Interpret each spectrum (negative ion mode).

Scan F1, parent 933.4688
{"data": {"101.024": 2, "143.034": 4, "161.045": 3, "498.289": 3, "527.335": [6, "C32H47O6-"], "593.368": [29, "C33H53O9-"], "594.374": 2, "725.412": [5, "C38H61O13-"], "755.420": [100, "C39H63O14-"], "756.423": 8, "887.462": [8, "C44H71O18- loss of CH2O2"]}}
Result: Ion formula C45H73O20-; adduct and structure open. Class: Steroids and steroid derivatives. Observed at 286 s. Energy setting: 30.

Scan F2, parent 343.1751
{"data": {"57.034": [5, "C3H5O-"], "59.014": [19, "C2H3O2-"], "71.014": [29, "C3H3O2-"], "72.993": 3, "75.009": [85, "C2H3O3-"], "83.014": 2, "85.029": [43, "C4H5O2-"], "87.009": [16, "C3H3O3-"], "89.024": [8, "C3H5O3-"], "95.014": 3, "99.008": 3, "103.003": 3, "113.024": [47, "C5H5O3-"], "115.003": 3, "117.019": [5, "C4H5O4-"], "129.019": [6, "C5H5O4-"], "157.014": [7, "C6H5O5-"], "175.023": 2, "283.155": [6, "C15H23O5- loss of C2H4O2"], "325.163": 6, "343.174": [100, "C17H27O7- precursor"]}}
Result: Likely formula C17H28O7 ([M-H]-, ion C17H27O7-). Observed at 275 s. Energy setting: 30.

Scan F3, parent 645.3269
{"data": {"85.029": [5, "C4H5O2-"], "113.024": [23, "C5H5O3-"], "171.006": 2, "175.024": [9, "C6H7O6-"], "469.295": [100, "C29H41O5-"], "470.299": 4, "554.207": 18, "645.329": [6, "C35H49O11- precursor"]}}
Result: Likely formula C35H50O11 ([M-H]-, ion C35H49O11-). Observed at 286 s. Energy setting: 30.

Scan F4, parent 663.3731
{"data": {"85.029": [5, "C4H5O2-"], "103.003": 2, "113.024": [26, "C5H5O3-"], "175.024": [16, "C6H7O6-"], "487.341": [100, "C30H47O5-"], "488.345": 6, "663.373": [12, "C36H55O11- precursor"]}}
Result: Likely formula C36H56O11 ([M-H]-, ion C36H55O11-). Class: Prenol lipids. Observed at 267 s. Energy setting: 30.

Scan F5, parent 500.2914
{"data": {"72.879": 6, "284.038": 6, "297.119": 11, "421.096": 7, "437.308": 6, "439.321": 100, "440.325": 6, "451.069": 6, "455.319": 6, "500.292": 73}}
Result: No confident match or formula. Observed at 290 s. Energy setting: 30.

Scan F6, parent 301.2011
{"data": {"79.957": 3, "80.965": 1, "95.886": 1, "96.960": 1, "124.008": 1, "136.892": 1, "221.191": [4, "C15H25O- loss of CH4O4"], "222.192": 1, "239.202": [2, "C15H27O2- loss of CH2O3"], "244.041": 2, "257.211": 1, "259.797": 1, "265.180": [7, "C16H25O3- loss of 2 H2O"], "283.191": [27, "C16H27O4- loss of H2O"], "284.194": 1, "294.263": 1, "301.201": [100, "C16H29O5- precursor"]}}
Result: Likely formula C16H30O5 ([M-H]-, ion C16H29O5-). Class: Fatty Acyls. Observed at 270 s. Energy setting: 30.
Chance of each structure for C16H30O5 [M-H]-: 5-hydroxyhexadecanedioic acid, O=C(O)CCCCCCCCCCC(O)CCCC(=O)O (10%); 4-hydroxyhexadecanedioic acid, O=C(O)CCCCCCCCCCCC(O)CCC(=O)O (4%); xi-8-Hydroxyhexadecanedioic acid, O=C(O)CCCCCCCC(O)CCCCCCC(=O)O (4%); O=C(O)CCCCCCCCCC(O)CCCCC(=O)O (in silico) (4%); xi-7-Hydroxyhexadecanedioic acid, O=C(O)CCCCCCCCC(O)CCCCCC(=O)O (3%); not listed (75%)

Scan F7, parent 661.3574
{"data": {"85.029": [6, "C4H5O2-"], "95.014": 2, "103.003": 2, "113.024": [28, "C5H5O3-"], "175.024": [15, "C6H7O6-"], "485.325": [100, "C30H45O5-"], "486.329": 7, "661.359": [3, "C36H53O11- precursor"]}}
Result: Likely formula C36H54O11 ([M-H]-, ion C36H53O11-). Observed at 278 s. Energy setting: 30.

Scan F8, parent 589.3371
{"data": {"71.014": [2, "C3H3O2-"], "75.009": [8, "C2H3O3-"], "80.965": 1, "85.029": [4, "C4H5O2-"], "87.008": [1, "C3H3O3-"], "95.014": [1, "C5H3O2-"], "99.009": [1, "C4H3O3-"], "100.934": 1, "113.024": [8, "C5H5O3-"], "116.928": 1, "123.082": [1, "C8H11O-"], "129.020": [1, "C5H5O4-"], "157.014": [1, "C6H5O5-"], "175.025": [1, "C6H7O6-"], "395.295": [1, "C27H39O2-"], "509.327": [2, "C32H45O5- loss of CH4O4"], "510.252": 6, "529.318": 1, "553.312": 1, "554.207": 1, "571.327": [6, "C33H47O8- loss of H2O"], "572.328": 1, "589.337": [100, "C33H49O9- precursor"]}}
Result: Best ion formula, uncertain: C33H49O9-. Observed at 289 s. Energy setting: 30.

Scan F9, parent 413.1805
{"data": {"57.034": 3, "59.014": [26, "C2H3O2-"], "67.055": [8, "C5H7-"], "71.014": [12, "C3H3O2-"], "72.993": 3, "75.009": [12, "C2H3O3-"], "85.029": [48, "C4H5O2-"], "87.009": [6, "C3H3O3-"], "89.024": [5, "C3H5O3-"], "95.014": [13, "C5H3O2-"], "99.009": [18, "C4H3O3-"], "100.933": 7, "103.004": [8, "C3H3O4-"], "109.066": 3, "113.024": [100, "C5H5O3-"], "115.004": [4, "C4H3O4-"], "116.928": 6, "117.019": [11, "C4H5O4-"], "129.019": [8, "C5H5O4-"], "157.014": 3, "175.024": [12, "C6H7O6-"], "193.035": [7, "C6H9O7-"], "237.149": [91, "C14H21O3-"], "333.151": 3, "359.130": 7, "377.144": 5, "395.153": 6}}
Result: Likely formula C20H30O9 ([M-H]-, ion C20H29O9-). Observed at 286 s. Energy setting: 30.

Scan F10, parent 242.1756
{"data": {"80.965": 2, "134.894": 1, "181.159": [8, "C12H21O- loss of CH3NO2"], "198.186": [1, "C12H24NO- loss of CO2"], "206.824": 2, "224.164": [3, "C13H22NO2- loss of H2O"], "225.127": 1, "225.149": [32, "C13H21O3- loss of NH3"], "226.153": 1, "242.176": [100, "C13H24NO3- precursor"]}}
Result: Likely formula C13H25NO3 ([M-H]-, ion C13H24NO3-). Class: Fatty Acyls. Observed at 268 s. Energy setting: 30.
Chance of each structure for C13H25NO3 [M-H]-: 13-amino-13-oxotridecanoic acid, NC(=O)CCCCCCCCCCCC(=O)O (in silico) (17%); not listed (83%)

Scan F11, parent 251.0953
{"data": {"76.970": 1, "79.957": 6, "80.965": 1, "94.980": 1, "103.065": 1, "120.960": [32, "C2HO4S-"], "163.112": 1, "207.102": 2, "251.095": [100, "C10H19O5S- precursor"]}}
Result: Likely formula C10H20O5S ([M-H]-, ion C10H19O5S-). Observed at 269 s. Energy setting: 30.
Chance of each structure for C10H20O5S [M-H]-: 2-octoxy-2-oxoethanesulfonic acid, CCCCCCCCOC(=O)CS(=O)(=O)O (47%); 2-(6-methylheptoxy)-2-oxoethanesulfonic acid, CC(C)CCCCCOC(=O)CS(=O)(=O)O (6%); CCCCC(CC)COC(=O)CS(=O)(=O)O (in silico) (5%); not listed (42%)

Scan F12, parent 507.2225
{"data": {"59.014": [12, "C2H3O2-"], "71.014": [7, "C3H3O2-"], "73.029": 2, "75.009": [13, "C2H3O3-"], "80.965": 4, "85.029": [22, "C4H5O2-"], "87.009": [25, "C3H3O3-"], "89.025": 3, "95.014": [6, "C5H3O2-"], "96.960": 2, "99.009": [11, "C4H3O3-"], "103.003": [9, "C3H3O4-"], "113.024": [88, "C5H5O3-"], "115.004": [5, "C4H3O4-"], "116.928": 6, "117.019": [9, "C4H5O4-"], "129.019": [6, "C5H5O4-"], "149.061": [25, "C9H9O2-"], "152.996": 15, "157.014": [8, "C6H5O5-"], "175.024": [32, "C6H7O6-"], "227.032": 8, "272.178": 9, "279.193": 2, "279.232": [100, "C18H31O2-"], "280.235": 4, "287.201": [62, "C19H27O2-"], "288.203": 3, "331.190": [39, "C20H27O4-"], "425.265": 2, "445.226": 4, "489.209": 6, "507.225": [33, "C26H35O10- precursor"]}}
Result: Best ion formula, uncertain: C26H35O10-. Observed at 273 s. Energy setting: 30.

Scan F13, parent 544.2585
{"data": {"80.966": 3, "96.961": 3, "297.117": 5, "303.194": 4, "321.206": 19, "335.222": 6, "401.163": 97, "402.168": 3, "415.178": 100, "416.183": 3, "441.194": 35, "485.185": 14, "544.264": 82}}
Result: No annotation. Observed at 270 s. Energy setting: 30.

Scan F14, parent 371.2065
{"data": {"57.034": [5, "C3H5O-"], "59.014": [4, "C2H3O2-"], "71.014": [4, "C3H3O2-"], "72.993": 1, "75.009": [55, "C2H3O3-"], "83.014": [3, "C4H3O2-"], "85.029": [43, "C4H5O2-"], "87.009": [2, "C3H3O3-"], "95.014": [5, "C5H3O2-"], "99.009": [2, "C4H3O3-"], "113.024": [30, "C5H5O3-"], "115.004": 1, "116.011": 1, "117.019": 2, "129.019": [4, "C5H5O4-"], "132.006": 3, "157.014": [4, "C6H5O5-"], "175.025": 1, "311.185": [3, "C17H27O5- loss of C2H4O2"], "353.196": [5, "C19H29O6- loss of H2O"], "371.206": [100, "C19H31O7- precursor"]}}
Result: Ion formula C19H31O7-; adduct and structure open. Observed at 290 s. Energy setting: 30.

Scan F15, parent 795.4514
{"data": {"85.029": [1, "C4H5O2-"], "89.024": [1, "C3H5O3-"], "101.024": [1, "C4H5O3-"], "113.024": [1, "C5H5O3-"], "119.035": [1, "C4H7O4-"], "157.014": [1, "C6H5O5-"], "161.045": [1, "C6H9O5-"], "615.389": [1, "C36H55O8-"], "795.449": [100, "C42H67O14- precursor"]}}
Result: Likely formula C42H68O14 ([M-H]-, ion C42H67O14-). Class: Prenol lipids. Observed at 282 s. Energy setting: 30.
Chance of each structure for C42H68O14 [M-H]-: Soyasaponin III, CC1(C)CC(O)C2(C)CCC3(C)C(=CCC4C5(C)CCC(OC6OC(C(=O)O)C(O)C(O)C6OC6OC(CO)C(O)C(O)C6O)C(C)(CO)C5CCC43C)C2C1 (30%); CC1(C)CCC2(CO)C(O)CC3(C)C(=CCC4C5(C)CCC(OC6OC(C(=O)O)C(O)C(O)C6OC6OC(CO)C(O)C(O)C6O)C(C)(C)C5CCC43C)C2C1 (5%); CC1(C)CCC2(CO)C(O)CC3(C)C(=CCC4C5(C)CCC(OC6OC(C(=O)O)C(O)C(OC7OC(CO)C(O)C(O)C7O)C6O)C(C)(C)C5CCC43C)C2C1 (4%); not listed (61%)

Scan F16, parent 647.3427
{"data": {"71.014": 2, "85.029": [8, "C4H5O2-"], "95.014": 2, "103.003": 2, "113.024": [34, "C5H5O3-"], "175.024": [15, "C6H7O6-"], "471.310": [100, "C29H43O5-"], "472.313": 7}}
Result: Likely formula C35H52O11 ([M-H]-, ion C35H51O11-). Observed at 273 s. Energy setting: 30.

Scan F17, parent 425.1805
{"data": {"59.014": [5, "C2H3O2-"], "71.014": 3, "72.993": [11, "C2HO3-"], "73.029": 2, "85.029": 3, "89.024": [7, "C3H5O3-"], "101.024": [5, "C4H5O3-"], "103.003": [10, "C3H3O4-"], "113.024": [22, "C5H5O3-"], "131.035": [13, "C5H7O4-"], "133.014": 2, "157.014": 3, "163.025": 2, "175.024": [6, "C6H7O6-"], "193.035": [100, "C6H9O7-"], "249.149": [6, "C15H21O3-"], "361.285": 6}}
Result: Likely formula C21H30O9 ([M-H]-, ion C21H29O9-). Observed at 275 s. Energy setting: 30.

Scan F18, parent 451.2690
{"data": {"405.263": [100, "C24H37O5- loss of CH2O2"], "406.266": 5}}
Result: Ion formula C25H39O7-; adduct and structure open. Class: Steroids and steroid derivatives. Observed at 279 s. Energy setting: 30.

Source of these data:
Species: Mus musculus
Instrument: Thermo Orbitrap Exploris 120
Preparation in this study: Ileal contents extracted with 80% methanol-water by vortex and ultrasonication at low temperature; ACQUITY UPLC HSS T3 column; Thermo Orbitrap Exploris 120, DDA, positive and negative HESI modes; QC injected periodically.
Run details: strain: C57BL/6J; material: ileal contents; dose: 12 mg/kg; treatment: sodium fluoride (gavage); time: 8 weeks; extract: 80% methanol-water
Title: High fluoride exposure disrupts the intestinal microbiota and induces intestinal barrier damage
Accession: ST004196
